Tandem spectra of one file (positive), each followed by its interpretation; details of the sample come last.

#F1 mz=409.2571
strong (>30%): 69.0698 [C5H9+] 81.0698 [C6H9+] 95.0854 [C7H11+] 107.0853 [C8H11+] 109.1010 [C8H13+] 119.0853 [C9H11+] 121.1010 133.1010 [C10H13+] 145.1009 [C11H13+] 147.1165 [C11H15+] 189.1634 [C14H21+] 225.1273 249.1850 [C16H25O2+] 295.2050 [C21H27O+] 313.2155 [C21H29O2+] 355.2262 [C23H31O3+] 373.2367 [C23H33O4+]
medium (5-30%): 83.0853 [C6H11+] 93.0697 [C7H9+] 105.0696 [C8H9+] 123.1165 [C9H15+] 135.1166 [C10H15+] 157.1009 [C12H13+] 161.1321 [C12H17+] 173.1319 [C13H17+] 183.1164 [C14H15+] 185.0960 [C13H13O+] 197.1321 [C15H17+] 199.1114 [C14H15O+] 203.1789 [C15H23+] 211.1117 [C15H15O+] 213.1272 [C15H17O+] 214.1073 239.1427 263.2004 [C17H27O2+] 391.2488
-> Composition C23H37O6+; not identified further. RT 6.6 min.

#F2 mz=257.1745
strong (>30%): 99.0439 [C5H7O2+] 167.1063 [C10H15O2+] 197.1533 [C12H21O2+] 215.1635 [C12H23O3+] 239.1633 [C14H23O3+]
medium (5-30%): 57.0337 [C3H5O+] 67.0543 [C5H7+] 69.0698 [C5H9+] 81.0698 [C6H9+] 93.0697 [C7H9+] 95.0854 [C7H11+] 97.0646 [C6H9O+] 97.1010 [C7H13+] 107.0853 [C8H11+] 109.1010 [C8H13+] 119.0852 [C9H11+] 121.1010 139.1115 [C9H15O+] 149.0956 161.1321 [C12H17+] 179.1429 [C12H19O+] 198.1571 203.1273 [C10H19O4+] 211.0752 221.1531 [C14H21O2+] 229.0854
weak (<5%): 79.0541 105.0697 [C8H9+] 111.0801 [C7H11O+] 133.1009 [C10H13+] 159.1165 183.1376 [C11H19O2+] 197.0595 201.0901 211.1687 239.0698
-> Composition C14H25O4+; not identified further. RT 6.6 min.

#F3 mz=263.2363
strong (>30%): 81.0697 [C6H9+] 95.0853 [C7H11+] 109.1010 [C8H13+] 245.2259 [C18H29+] 263.2364 [C18H31O+ precursor]
medium (5-30%): 57.0701 [C4H9+] 67.0542 [C5H7+] 69.0699 [C5H9+] 83.0853 [C6H11+] 93.0697 [C7H9+] 97.1010 [C7H13+] 105.0697 [C8H9+] 107.0853 [C8H11+] 119.0853 [C9H11+] 121.1009 123.1166 [C9H15+] 133.1010 [C10H13+] 135.1166 [C10H15+] 137.1323 [C10H17+] 147.1165 [C11H15+] 149.1322 [C11H17+] 161.1321 [C12H17+] 163.1477 [C12H19+] 165.1635 [C12H21+] 175.1478 [C13H19+] 189.1634 [C14H21+]
weak (<5%): 55.0544 [C4H7+] 71.0855 [C5H11+] 79.0541 [C6H7+] 85.0646 [C5H9O+] 91.0540 [C7H7+] 99.0802 [C6H11O+] 151.1477 [C11H19+] 179.1789 [C13H23+] 245.1542 246.2290
-> Composition C18H31O+; not identified further. Class: Fatty Acyls. RT 6.6 min.

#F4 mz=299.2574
strong (>30%): 55.0545 [C4H7+] 69.0699 [C5H9+] 81.0698 [C6H9+] 83.0854 [C6H11+] 95.0854 [C7H11+] 97.1011 [C7H13+] 109.1010 [C8H13+] 111.1166 [C8H15+] 121.1010 245.2261 [C18H29+] 263.2366 [C18H31O+]
medium (5-30%): 57.0701 [C4H9+] 67.0543 [C5H7+] 71.0855 [C5H11+] 93.0698 [C7H9+] 97.0647 [C6H9O+] 105.0697 [C8H9+] 107.0853 [C8H11+] 111.0802 [C7H11O+] 119.0853 [C9H11+] 123.1166 [C9H15+] 125.1322 [C9H17+] 133.1010 [C10H13+] 135.1166 [C10H15+] 137.1323 [C10H17+] 147.1165 [C11H15+] 149.1322 [C11H17+] 151.1117 [C10H15O+] 161.1322 [C12H17+] 163.1478 [C12H19+] 165.1271 175.1479 179.1424 189.1635 207.1740 281.2473 [C18H33O2+]
-> Composition C18H35O3+; not identified further. RT 6.6 min.

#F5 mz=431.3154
strong (>30%): 253.1946 [C19H25+] 271.2051 [C19H27O+] 413.3039 [C27H41O3+]
medium (5-30%): 85.0646 [C5H9O+] 107.0853 [C8H11+] 109.1010 [C8H13+] 113.0595 [C6H9O2+] 121.1009 147.1165 [C11H15+] 157.1008 [C12H13+] 159.1165 [C12H15+] 214.1069 254.1979 270.1928 272.2086 355.2619 [C24H35O2+] 412.2847 414.3074 431.3140 [C27H43O4+ precursor]
weak (<5%): 67.0542 95.0852 131.0852 133.1009 [C10H13+] 135.1167 143.0853 145.1009 [C11H13+] 161.1321 170.1172 171.1165 [C13H15+] 173.1321 175.1115 [C12H15O+] 182.1172 197.1322 211.1481 215.1106 269.1895
-> Ion C27H43O4+, likely [M+H]+ of C27H42O4; structure open. Class: Steroids and steroid derivatives. RT 6.7 min.

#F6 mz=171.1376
strong (>30%): 171.1373 [C10H19O2+ precursor]
medium (5-30%): 71.0854 [C5H11+] 81.0697 [C6H9+] 89.0707 99.0803 [C6H11O+]
weak (<5%): 55.0544 [C4H7+] 57.0700 [C4H9+] 59.0493 [C3H7O+] 61.0285 67.0541 69.0699 [C5H9+] 72.0443 79.0542 83.0854 [C6H11+] 84.0441 85.0647 [C5H9O+] 93.0697 [C7H9+] 95.0854 [C7H11+] 97.0647 [C6H9O+] 100.0835 101.0596 [C5H9O2+] 107.0853 [C8H11+] 109.1010 [C8H13+] 111.0438 111.0802 [C7H11O+] 125.0595 125.0957 130.0496 135.1165 [C10H15+] 143.0701 143.0851 148.9764 152.0705 153.0543 153.0906 153.1271 [C10H17O+]
-> Ion C10H19O2+, likely [M+H]+ of C10H18O2; structure open. RT 6.7 min.
Candidates for C10H18O2 [M+H]+, with the chance of each: 3-methylnonane-2,4-dione, CCCCCC(=O)C(C)C(C)=O (12%); something else (88%)

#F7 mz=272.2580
strong (>30%): 62.0601 [C2H8NO+]
medium (5-30%): 57.0701 [C4H9+] 71.0854 [C5H11+] 255.2313 272.2578 [C16H34NO2+ precursor]
weak (<5%): 81.0697 [C6H9+] 85.1010 [C6H13+] 95.0853 [C7H11+] 109.1010 254.2471 [C16H32NO+]
-> Putatively Myristoyl Ethanolamide (C16H33NO2, [M+H]+): CCCCCCCCCCCCCC(=O)NCCO Chain, branch and double-bond positions are not determined. RT 6.7 min.

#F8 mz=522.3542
strong (>30%): 104.1068 [C5H14NO+] 184.0730 [C5H15NO4P+]
medium (5-30%): 86.0962 [C5H12N+] 504.3441 [C26H51NO6P+] 522.3539 [C26H53NO7P+ precursor]
weak (<5%): 60.0809 [C3H10N+] 124.9995 [C2H6O4P+] 185.0765 481.2914
-> LPC 18:1, C26H52NO7P, [M+H]+; lysophosphatidylcholine by its class-specific fragments. RT 6.7 min.

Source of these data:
Organism or sample type: Alternaria
Instrument: Q Exactive
This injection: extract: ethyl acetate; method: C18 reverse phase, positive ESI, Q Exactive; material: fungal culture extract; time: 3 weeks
Study: Chemical and Genetic Fungal Diversity
